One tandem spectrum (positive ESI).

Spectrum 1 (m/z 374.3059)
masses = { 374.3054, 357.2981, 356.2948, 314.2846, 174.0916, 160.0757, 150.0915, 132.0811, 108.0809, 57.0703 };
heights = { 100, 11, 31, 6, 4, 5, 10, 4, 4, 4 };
annotation = ["C24H40NO2+ precursor", "", "C24H38NO+ (H2O lost)", "C22H36N+ (C2H4O2 lost)", "C11H12NO+", "C10H10NO+", "C9H12NO+", "C9H10N+", "C7H10N+", "C4H9+"]
Result: Ion C24H40NO2+, likely [M+H]+ of C24H39NO2; structure open. Observed at 6.0 min.

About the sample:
Sample origin: Mus musculus
MS platform: Q Exactive
Time: 10 weeks
Material: blood plasma
Dataset: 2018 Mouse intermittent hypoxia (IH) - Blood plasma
Tags: intermittent hypoxia, Blood plasma
Accession: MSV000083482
